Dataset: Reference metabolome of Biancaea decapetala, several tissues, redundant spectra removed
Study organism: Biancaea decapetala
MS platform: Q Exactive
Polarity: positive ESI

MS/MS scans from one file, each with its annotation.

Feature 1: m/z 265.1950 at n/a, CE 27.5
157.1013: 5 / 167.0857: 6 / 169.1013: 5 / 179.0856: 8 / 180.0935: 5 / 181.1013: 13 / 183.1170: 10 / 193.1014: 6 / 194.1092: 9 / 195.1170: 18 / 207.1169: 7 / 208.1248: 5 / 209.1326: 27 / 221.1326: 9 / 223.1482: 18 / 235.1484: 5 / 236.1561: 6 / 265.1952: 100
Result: Composition C20H25+; not identified further.
Peaks:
157.1013 = C12H13+
167.0857 = C13H11+
169.1013 = C13H13+
179.0856 = C14H11+
180.0935 = C14H12+•
181.1013 = C14H13+
183.1170 = C14H15+
193.1014 = C15H13+
194.1092 = C15H14+•
195.1170 = C15H15+
207.1169 = C16H15+
208.1248 = C16H16+•
209.1326 = C16H17+
221.1326 = C17H17+
223.1482 = C17H19+
235.1484 = C18H19+
236.1561 = C18H20+•
265.1952 = C20H25+ precursor

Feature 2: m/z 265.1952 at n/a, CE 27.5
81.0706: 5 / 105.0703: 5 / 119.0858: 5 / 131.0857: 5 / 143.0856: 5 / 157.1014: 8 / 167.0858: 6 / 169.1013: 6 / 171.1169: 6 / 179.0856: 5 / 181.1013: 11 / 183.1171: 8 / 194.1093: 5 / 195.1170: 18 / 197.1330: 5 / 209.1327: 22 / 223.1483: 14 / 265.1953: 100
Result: Composition C20H25+; not identified further.
Peaks:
81.0706 = C6H9+
105.0703 = C8H9+
119.0858 = C9H11+
131.0857 = C10H11+
143.0856 = C11H11+
157.1014 = C12H13+
167.0858 = C13H11+
169.1013 = C13H13+
171.1169 = C13H15+
179.0856 = C14H11+
181.1013 = C14H13+
183.1171 = C14H15+
194.1093 = C15H14+•
195.1170 = C15H15+
197.1330 = C15H17+
209.1327 = C16H17+
223.1483 = C17H19+
265.1953 = C20H25+ precursor

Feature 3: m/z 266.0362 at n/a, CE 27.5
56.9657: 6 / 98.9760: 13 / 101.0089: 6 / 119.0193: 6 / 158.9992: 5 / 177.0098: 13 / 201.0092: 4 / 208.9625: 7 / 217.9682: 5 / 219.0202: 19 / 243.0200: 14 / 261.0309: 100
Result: No annotation.

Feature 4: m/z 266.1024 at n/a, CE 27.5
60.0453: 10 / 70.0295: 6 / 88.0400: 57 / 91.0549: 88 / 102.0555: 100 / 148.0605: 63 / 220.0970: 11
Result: Likely formula C13H15NO5 ([M+H]+, ion C13H16NO5+).
Peaks:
60.0453 = C2H6NO+
70.0295 = C3H4NO+
88.0400 = C3H6NO2+
91.0549 = C7H7+
102.0555 = C4H8NO2+
148.0605 = C5H10NO4+
220.0970 = C12H14NO3+

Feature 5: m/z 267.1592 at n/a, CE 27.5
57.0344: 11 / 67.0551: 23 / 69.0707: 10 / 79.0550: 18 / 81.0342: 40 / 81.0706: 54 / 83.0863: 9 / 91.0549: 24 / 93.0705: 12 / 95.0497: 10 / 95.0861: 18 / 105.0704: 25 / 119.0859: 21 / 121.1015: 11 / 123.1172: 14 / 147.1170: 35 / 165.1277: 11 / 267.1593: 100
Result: Composition C15H23O4+; not identified further.
Peaks:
57.0344 = C3H5O+
67.0551 = C5H7+
69.0707 = C5H9+
79.0550 = C6H7+
81.0342 = C5H5O+
81.0706 = C6H9+
83.0863 = C6H11+
91.0549 = C7H7+
93.0705 = C7H9+
95.0497 = C6H7O+
95.0861 = C7H11+
105.0704 = C8H9+
119.0859 = C9H11+
121.1015 = C9H13+
123.1172 = C9H15+
147.1170 = C11H15+
165.1277 = C11H17O+
267.1593 = C15H23O4+ precursor

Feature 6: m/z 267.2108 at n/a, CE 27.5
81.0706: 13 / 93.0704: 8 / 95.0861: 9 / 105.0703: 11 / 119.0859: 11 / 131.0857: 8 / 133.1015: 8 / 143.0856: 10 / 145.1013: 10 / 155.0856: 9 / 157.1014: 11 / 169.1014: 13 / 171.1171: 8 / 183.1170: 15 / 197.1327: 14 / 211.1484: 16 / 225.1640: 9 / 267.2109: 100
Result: Composition C20H27+; not identified further.
Peaks:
81.0706 = C6H9+
93.0704 = C7H9+
95.0861 = C7H11+
105.0703 = C8H9+
119.0859 = C9H11+
131.0857 = C10H11+
133.1015 = C10H13+
143.0856 = C11H11+
145.1013 = C11H13+
155.0856 = C12H11+
157.1014 = C12H13+
169.1014 = C13H13+
171.1171 = C13H15+
183.1170 = C14H15+
197.1327 = C15H17+
211.1484 = C16H19+
225.1640 = C17H21+
267.2109 = C20H27+ precursor

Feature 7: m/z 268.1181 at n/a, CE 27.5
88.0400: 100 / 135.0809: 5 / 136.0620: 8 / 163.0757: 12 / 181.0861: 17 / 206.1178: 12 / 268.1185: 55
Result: Tentative composition C13H18NO5+.
Peaks:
88.0400 = C3H6NO2+
135.0809 = C9H11O+
163.0757 = C10H11O2+
181.0861 = C10H13O3+
206.1178 = C12H16NO2+
268.1185 = C13H18NO5+ precursor

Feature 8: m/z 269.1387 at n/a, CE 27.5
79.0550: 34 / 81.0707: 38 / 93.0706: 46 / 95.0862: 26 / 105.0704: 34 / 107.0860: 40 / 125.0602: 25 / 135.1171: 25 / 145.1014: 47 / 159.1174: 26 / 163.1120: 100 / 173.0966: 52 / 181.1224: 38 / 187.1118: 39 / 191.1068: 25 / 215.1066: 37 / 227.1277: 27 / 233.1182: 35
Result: Likely formula C14H20O5 ([M+H]+, ion C14H21O5+).
Peaks:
79.0550 = C6H7+
81.0707 = C6H9+
93.0706 = C7H9+
95.0862 = C7H11+
105.0704 = C8H9+
107.0860 = C8H11+
125.0602 = C7H9O2+
135.1171 = C10H15+
145.1014 = C11H13+
159.1174 = C12H15+
163.1120 = C11H15O+
173.0966 = C12H13O+
181.1224 = C11H17O2+
187.1118 = C13H15O+
191.1068 = C12H15O2+
215.1066 = C14H15O2+
227.1277 = C12H19O4+
233.1182 = C14H17O3+

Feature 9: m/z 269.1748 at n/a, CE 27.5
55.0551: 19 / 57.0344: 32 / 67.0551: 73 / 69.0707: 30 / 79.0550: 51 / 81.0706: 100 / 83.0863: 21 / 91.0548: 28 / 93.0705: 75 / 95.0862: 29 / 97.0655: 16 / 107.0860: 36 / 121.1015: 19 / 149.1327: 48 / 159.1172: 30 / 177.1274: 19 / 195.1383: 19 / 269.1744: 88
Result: Composition C15H25O4+; not identified further.
Peaks:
55.0551 = C4H7+
57.0344 = C3H5O+
67.0551 = C5H7+
69.0707 = C5H9+
79.0550 = C6H7+
81.0706 = C6H9+
83.0863 = C6H11+
91.0548 = C7H7+
93.0705 = C7H9+
95.0862 = C7H11+
97.0655 = C6H9O+
107.0860 = C8H11+
121.1015 = C9H13+
149.1327 = C11H17+
159.1172 = C12H15+
177.1274 = C12H17O+
195.1383 = C12H19O2+
269.1744 = C15H25O4+ precursor

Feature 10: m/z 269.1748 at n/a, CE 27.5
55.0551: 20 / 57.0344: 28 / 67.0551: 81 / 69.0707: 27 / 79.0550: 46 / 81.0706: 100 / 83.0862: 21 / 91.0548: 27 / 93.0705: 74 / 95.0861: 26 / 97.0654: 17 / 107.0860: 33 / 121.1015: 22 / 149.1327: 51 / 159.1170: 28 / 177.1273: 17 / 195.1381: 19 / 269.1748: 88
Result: Composition C15H25O4+; not identified further.
Peaks:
55.0551 = C4H7+
57.0344 = C3H5O+
67.0551 = C5H7+
69.0707 = C5H9+
79.0550 = C6H7+
81.0706 = C6H9+
83.0862 = C6H11+
91.0548 = C7H7+
93.0705 = C7H9+
95.0861 = C7H11+
97.0654 = C6H9O+
107.0860 = C8H11+
121.1015 = C9H13+
149.1327 = C11H17+
159.1170 = C12H15+
177.1273 = C12H17O+
195.1381 = C12H19O2+
269.1748 = C15H25O4+ precursor

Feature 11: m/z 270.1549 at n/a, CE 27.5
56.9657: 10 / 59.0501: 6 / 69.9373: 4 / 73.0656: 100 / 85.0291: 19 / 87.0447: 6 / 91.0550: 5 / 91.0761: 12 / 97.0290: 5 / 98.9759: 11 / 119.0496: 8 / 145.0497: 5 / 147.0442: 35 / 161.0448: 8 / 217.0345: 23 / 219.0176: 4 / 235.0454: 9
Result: Likely formula C10H20O7 ([M+NH4]+, ion C10H24NO7+).
Peaks:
59.0501 = C3H7O+
73.0656 = C4H9O+
85.0291 = C4H5O2+
87.0447 = C4H7O2+
91.0550 = C7H7+
91.0761 = C4H11O2+
97.0290 = C5H5O2+
119.0496 = C8H7O+
145.0497 = C6H9O4+
147.0442 = C9H7O2+

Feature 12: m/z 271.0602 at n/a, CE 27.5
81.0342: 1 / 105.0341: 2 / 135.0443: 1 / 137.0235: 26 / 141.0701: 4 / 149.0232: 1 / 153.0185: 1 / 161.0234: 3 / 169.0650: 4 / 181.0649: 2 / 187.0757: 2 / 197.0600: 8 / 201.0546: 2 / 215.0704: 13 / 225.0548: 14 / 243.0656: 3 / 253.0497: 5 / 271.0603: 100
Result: Composition C15H11O5+; not identified further.
Peaks:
81.0342 = C5H5O+
105.0341 = C7H5O+
135.0443 = C8H7O2+
137.0235 = C7H5O3+
141.0701 = C11H9+
149.0232 = C8H5O3+
153.0185 = C7H5O4+
161.0234 = C9H5O3+
169.0650 = C12H9O+
181.0649 = C13H9O+
187.0757 = C12H11O2+
197.0600 = C13H9O2+
201.0546 = C12H9O3+
215.0704 = C13H11O3+
225.0548 = C14H9O3+
243.0656 = C14H11O4+
253.0497 = C15H9O4+
271.0603 = C15H11O5+ precursor

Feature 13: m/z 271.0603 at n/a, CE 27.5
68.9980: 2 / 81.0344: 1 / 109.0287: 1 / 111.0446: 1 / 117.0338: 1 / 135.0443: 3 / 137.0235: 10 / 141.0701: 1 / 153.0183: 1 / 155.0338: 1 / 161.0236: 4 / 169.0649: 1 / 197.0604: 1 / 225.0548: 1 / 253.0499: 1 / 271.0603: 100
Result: Composition C15H11O5+; not identified further.
Peaks:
68.9980 = C3HO2+
81.0344 = C5H5O+
109.0287 = C6H5O2+
117.0338 = C8H5O+
135.0443 = C8H7O2+
137.0235 = C7H5O3+
141.0701 = C11H9+
153.0183 = C7H5O4+
155.0338 = C7H7O4+
161.0236 = C9H5O3+
169.0649 = C12H9O+
197.0604 = C13H9O2+
225.0548 = C14H9O3+
253.0499 = C15H9O4+
271.0603 = C15H11O5+ precursor

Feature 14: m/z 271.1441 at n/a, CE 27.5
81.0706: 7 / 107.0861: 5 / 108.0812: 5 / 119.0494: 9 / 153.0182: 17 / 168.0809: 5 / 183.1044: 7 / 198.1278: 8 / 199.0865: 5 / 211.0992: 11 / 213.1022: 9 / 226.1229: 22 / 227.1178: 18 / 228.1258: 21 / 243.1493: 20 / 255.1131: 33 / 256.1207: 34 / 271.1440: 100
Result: Likely formula C16H18N2O2 ([M+H]+, ion C16H19N2O2+).
Peaks:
81.0706 = C6H9+
107.0861 = C8H11+
108.0812 = C7H10N+
119.0494 = C8H7O+
168.0809 = C12H10N+
183.1044 = C13H13N+•
198.1278 = C14H16N+
199.0865 = C12H11N2O+
211.0992 = C14H13NO+•
213.1022 = C13H13N2O+
226.1229 = C15H16NO+
227.1178 = C14H15N2O+
228.1258 = C14H16N2O+•
243.1493 = C15H19N2O+
255.1131 = C15H15N2O2+
256.1207 = C15H16N2O2+•
271.1440 = C16H19N2O2+ precursor

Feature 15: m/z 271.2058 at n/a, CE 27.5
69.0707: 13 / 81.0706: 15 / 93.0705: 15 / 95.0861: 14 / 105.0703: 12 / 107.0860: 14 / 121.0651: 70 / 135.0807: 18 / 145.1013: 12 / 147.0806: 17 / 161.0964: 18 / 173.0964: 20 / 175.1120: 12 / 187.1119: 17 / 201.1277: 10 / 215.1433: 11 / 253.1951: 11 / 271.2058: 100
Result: Composition C19H27O+; not identified further.
Peaks:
69.0707 = C5H9+
81.0706 = C6H9+
93.0705 = C7H9+
95.0861 = C7H11+
105.0703 = C8H9+
107.0860 = C8H11+
121.0651 = C8H9O+
135.0807 = C9H11O+
145.1013 = C11H13+
147.0806 = C10H11O+
161.0964 = C11H13O+
173.0964 = C12H13O+
175.1120 = C12H15O+
187.1119 = C13H15O+
201.1277 = C14H17O+
215.1433 = C15H19O+
253.1951 = C19H25+
271.2058 = C19H27O+ precursor

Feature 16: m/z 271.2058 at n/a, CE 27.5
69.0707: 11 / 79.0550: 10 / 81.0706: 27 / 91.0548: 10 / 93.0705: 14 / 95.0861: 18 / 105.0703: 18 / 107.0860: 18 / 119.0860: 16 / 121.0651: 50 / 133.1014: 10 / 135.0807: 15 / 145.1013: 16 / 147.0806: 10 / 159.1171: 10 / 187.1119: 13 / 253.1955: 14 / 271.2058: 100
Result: Composition C19H27O+; not identified further.
Peaks:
69.0707 = C5H9+
79.0550 = C6H7+
81.0706 = C6H9+
91.0548 = C7H7+
93.0705 = C7H9+
95.0861 = C7H11+
105.0703 = C8H9+
107.0860 = C8H11+
119.0860 = C9H11+
121.0651 = C8H9O+
133.1014 = C10H13+
135.0807 = C9H11O+
145.1013 = C11H13+
147.0806 = C10H11O+
159.1171 = C12H15+
187.1119 = C13H15O+
253.1955 = C19H25+
271.2058 = C19H27O+ precursor

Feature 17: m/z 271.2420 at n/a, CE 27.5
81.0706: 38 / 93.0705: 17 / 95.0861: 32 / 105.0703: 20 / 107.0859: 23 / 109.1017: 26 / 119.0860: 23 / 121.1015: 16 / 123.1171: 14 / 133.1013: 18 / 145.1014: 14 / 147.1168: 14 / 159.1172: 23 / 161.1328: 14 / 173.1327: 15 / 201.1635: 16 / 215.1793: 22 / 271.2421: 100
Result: Composition C20H31+; not identified further.
Peaks:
81.0706 = C6H9+
93.0705 = C7H9+
95.0861 = C7H11+
105.0703 = C8H9+
107.0859 = C8H11+
109.1017 = C8H13+
119.0860 = C9H11+
121.1015 = C9H13+
123.1171 = C9H15+
133.1013 = C10H13+
145.1014 = C11H13+
147.1168 = C11H15+
159.1172 = C12H15+
161.1328 = C12H17+
173.1327 = C13H17+
201.1635 = C15H21+
215.1793 = C16H23+
271.2421 = C20H31+ precursor

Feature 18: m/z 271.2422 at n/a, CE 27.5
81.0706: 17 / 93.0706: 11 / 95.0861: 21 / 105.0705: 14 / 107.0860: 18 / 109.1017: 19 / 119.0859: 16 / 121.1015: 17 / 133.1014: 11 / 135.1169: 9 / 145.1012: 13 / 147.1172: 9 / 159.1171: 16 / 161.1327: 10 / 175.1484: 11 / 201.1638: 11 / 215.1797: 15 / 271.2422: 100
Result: Composition C20H31+; not identified further.
Peaks:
81.0706 = C6H9+
93.0706 = C7H9+
95.0861 = C7H11+
105.0705 = C8H9+
107.0860 = C8H11+
109.1017 = C8H13+
119.0859 = C9H11+
121.1015 = C9H13+
133.1014 = C10H13+
135.1169 = C10H15+
145.1012 = C11H13+
147.1172 = C11H15+
159.1171 = C12H15+
161.1327 = C12H17+
175.1484 = C13H19+
201.1638 = C15H21+
215.1797 = C16H23+
271.2422 = C20H31+ precursor

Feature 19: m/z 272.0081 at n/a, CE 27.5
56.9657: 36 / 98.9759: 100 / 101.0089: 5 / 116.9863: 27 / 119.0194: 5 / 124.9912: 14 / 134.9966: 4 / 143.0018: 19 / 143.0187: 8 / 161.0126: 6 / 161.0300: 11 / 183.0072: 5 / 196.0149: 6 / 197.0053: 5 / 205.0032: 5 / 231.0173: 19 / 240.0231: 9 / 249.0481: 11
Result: No annotation.

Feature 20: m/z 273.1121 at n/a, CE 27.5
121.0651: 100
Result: Composition C16H17O4+; not identified further.
Peaks:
121.0651 = C8H9O+

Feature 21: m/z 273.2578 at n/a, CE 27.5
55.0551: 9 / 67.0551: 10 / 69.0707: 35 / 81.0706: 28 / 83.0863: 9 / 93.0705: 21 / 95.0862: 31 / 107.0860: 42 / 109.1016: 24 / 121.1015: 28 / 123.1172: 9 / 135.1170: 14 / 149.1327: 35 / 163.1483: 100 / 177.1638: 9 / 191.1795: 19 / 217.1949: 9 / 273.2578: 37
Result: Composition C20H33+; not identified further.
Peaks:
55.0551 = C4H7+
67.0551 = C5H7+
69.0707 = C5H9+
81.0706 = C6H9+
83.0863 = C6H11+
93.0705 = C7H9+
95.0862 = C7H11+
107.0860 = C8H11+
109.1016 = C8H13+
121.1015 = C9H13+
123.1172 = C9H15+
135.1170 = C10H15+
149.1327 = C11H17+
163.1483 = C12H19+
177.1638 = C13H21+
191.1795 = C14H23+
217.1949 = C16H25+
273.2578 = C20H33+ precursor

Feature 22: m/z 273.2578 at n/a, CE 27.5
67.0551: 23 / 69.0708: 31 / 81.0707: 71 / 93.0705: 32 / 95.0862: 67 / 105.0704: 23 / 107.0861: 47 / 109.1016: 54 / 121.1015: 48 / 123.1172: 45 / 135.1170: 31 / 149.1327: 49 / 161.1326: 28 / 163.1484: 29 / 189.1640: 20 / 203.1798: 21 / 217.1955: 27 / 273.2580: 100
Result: Composition C20H33+; not identified further.
Peaks:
67.0551 = C5H7+
69.0708 = C5H9+
81.0707 = C6H9+
93.0705 = C7H9+
95.0862 = C7H11+
105.0704 = C8H9+
107.0861 = C8H11+
109.1016 = C8H13+
121.1015 = C9H13+
123.1172 = C9H15+
135.1170 = C10H15+
149.1327 = C11H17+
161.1326 = C12H17+
163.1484 = C12H19+
189.1640 = C14H21+
203.1798 = C15H23+
217.1955 = C16H25+
273.2580 = C20H33+ precursor

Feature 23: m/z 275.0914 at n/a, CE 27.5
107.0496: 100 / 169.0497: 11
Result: phloretin, O=C(CCc1ccc(O)cc1)c1c(O)cc(O)cc1O; C15H14O5, [M+H]+. No standard was run.
Chance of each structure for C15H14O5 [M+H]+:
phloretin, O=C(CCc1ccc(O)cc1)c1c(O)cc(O)cc1O (0.93)
none of these (0.07)
Peaks:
107.0496 = C7H7O+ hydroxybenzyl
169.0497 = C8H9O4+ (piece *CC(=O)c1c(O)cc(O)cc1O)

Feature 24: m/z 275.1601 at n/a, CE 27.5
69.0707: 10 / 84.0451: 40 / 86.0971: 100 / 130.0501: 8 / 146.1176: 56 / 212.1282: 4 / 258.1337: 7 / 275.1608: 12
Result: Level 3: related to the [M+H]+ ion of gamma-Glutamylleucine, CC(C)CC(N=C(O)CCC(N)C(=O)O)C(=O)O, with +CH2 (+14.0157 Da). So [M+H]+ of C12H22N2O5. Suggests one more CH2 (methylated form or homolog).
Peaks:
84.0451 = C4H6NO+
86.0971 = C5H12N+
130.0501 = C5H8NO3+
146.1176 = C7H16NO2+
212.1282 = C11H18NO3+
258.1337 = C12H20NO5+
275.1608 = C12H23N2O5+ precursor

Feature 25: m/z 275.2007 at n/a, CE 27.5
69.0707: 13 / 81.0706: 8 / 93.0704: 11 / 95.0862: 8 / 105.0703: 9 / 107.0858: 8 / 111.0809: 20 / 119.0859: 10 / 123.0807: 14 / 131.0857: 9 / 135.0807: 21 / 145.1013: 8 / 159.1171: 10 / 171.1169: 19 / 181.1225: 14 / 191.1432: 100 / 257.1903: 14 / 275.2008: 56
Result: Composition C18H27O2+; not identified further.
Chance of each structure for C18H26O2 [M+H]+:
CC(=O)C=CC=C(C)C=CC12OC1(C)CCCC2(C)C (0.36)
CC(=O)CCC=C(C)C=CC1=C(C)C(=O)CCC1(C)C (0.17)
CC(=O)CCC=C(C)C=CC1C(C)=CC(=O)CC1(C)C (0.04)
CC(=O)C=CC1(C)C(C)CCC2(C)C(C)=CC(=O)CC21 (0.04)
none of these (0.39)
Peaks:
69.0707 = C5H9+
81.0706 = C6H9+
93.0704 = C7H9+
95.0862 = C7H11+
105.0703 = C8H9+
107.0858 = C8H11+
111.0809 = C7H11O+
119.0859 = C9H11+
123.0807 = C8H11O+
131.0857 = C10H11+
135.0807 = C9H11O+
145.1013 = C11H13+
159.1171 = C12H15+
171.1169 = C13H15+
181.1225 = C11H17O2+
191.1432 = C13H19O+
257.1903 = C18H25O+
275.2008 = C18H27O2+ precursor

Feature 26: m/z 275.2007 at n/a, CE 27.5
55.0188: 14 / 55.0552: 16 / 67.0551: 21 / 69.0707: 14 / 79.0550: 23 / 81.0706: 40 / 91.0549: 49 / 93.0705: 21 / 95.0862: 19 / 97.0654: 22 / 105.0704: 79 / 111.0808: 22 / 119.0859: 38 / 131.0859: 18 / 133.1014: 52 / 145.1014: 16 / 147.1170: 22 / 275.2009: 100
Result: Composition C18H27O2+; not identified further.
Peaks:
55.0188 = C3H3O+
55.0552 = C4H7+
67.0551 = C5H7+
69.0707 = C5H9+
79.0550 = C6H7+
81.0706 = C6H9+
91.0549 = C7H7+
93.0705 = C7H9+
95.0862 = C7H11+
97.0654 = C6H9O+
105.0704 = C8H9+
111.0808 = C7H11O+
119.0859 = C9H11+
131.0859 = C10H11+
133.1014 = C10H13+
145.1014 = C11H13+
147.1170 = C11H15+
275.2009 = C18H27O2+ precursor

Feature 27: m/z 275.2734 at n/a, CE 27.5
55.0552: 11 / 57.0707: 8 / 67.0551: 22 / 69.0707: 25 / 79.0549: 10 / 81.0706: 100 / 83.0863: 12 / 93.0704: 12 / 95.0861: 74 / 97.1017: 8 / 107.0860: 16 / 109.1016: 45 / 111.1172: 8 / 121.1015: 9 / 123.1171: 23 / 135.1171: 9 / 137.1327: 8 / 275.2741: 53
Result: Composition C20H35+; not identified further.
Chance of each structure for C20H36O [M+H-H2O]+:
icosa-9,11,14-trien-8-ol, CCCCCC=CCC=CC=CC(O)CCCCCCC (0.06)
6R,7S-Epoxy-3Z,9Z-eicosadiene, CCC=CCC1OC1CC=CCCCCCCCCCC (0.04)
none of these (0.90)
Peaks:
55.0552 = C4H7+
57.0707 = C4H9+
67.0551 = C5H7+
69.0707 = C5H9+
79.0549 = C6H7+
81.0706 = C6H9+
83.0863 = C6H11+
93.0704 = C7H9+
95.0861 = C7H11+
97.1017 = C7H13+
107.0860 = C8H11+
109.1016 = C8H13+
111.1172 = C8H15+
121.1015 = C9H13+
123.1171 = C9H15+
135.1171 = C10H15+
137.1327 = C10H17+
275.2741 = C20H35+ precursor

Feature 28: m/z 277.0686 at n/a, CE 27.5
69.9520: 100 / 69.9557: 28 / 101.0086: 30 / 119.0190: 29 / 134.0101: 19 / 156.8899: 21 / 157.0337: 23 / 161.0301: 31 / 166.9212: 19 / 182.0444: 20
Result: Not annotated.

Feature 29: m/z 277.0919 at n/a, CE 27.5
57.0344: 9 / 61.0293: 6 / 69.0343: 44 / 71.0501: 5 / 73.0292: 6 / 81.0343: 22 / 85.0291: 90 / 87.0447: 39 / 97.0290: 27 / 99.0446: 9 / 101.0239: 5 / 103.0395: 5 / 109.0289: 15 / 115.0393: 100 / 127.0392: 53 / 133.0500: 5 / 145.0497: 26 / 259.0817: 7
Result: Composition C11H17O8+; not identified further.
Peaks:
57.0344 = C3H5O+
61.0293 = C2H5O2+
69.0343 = C4H5O+
71.0501 = C4H7O+
73.0292 = C3H5O2+
81.0343 = C5H5O+
85.0291 = C4H5O2+
87.0447 = C4H7O2+
97.0290 = C5H5O2+
99.0446 = C5H7O2+
101.0239 = C4H5O3+
103.0395 = C4H7O3+
109.0289 = C6H5O2+
115.0393 = C5H7O3+
127.0392 = C6H7O3+
133.0500 = C5H9O4+
145.0497 = C6H9O4+
259.0817 = C11H15O7+
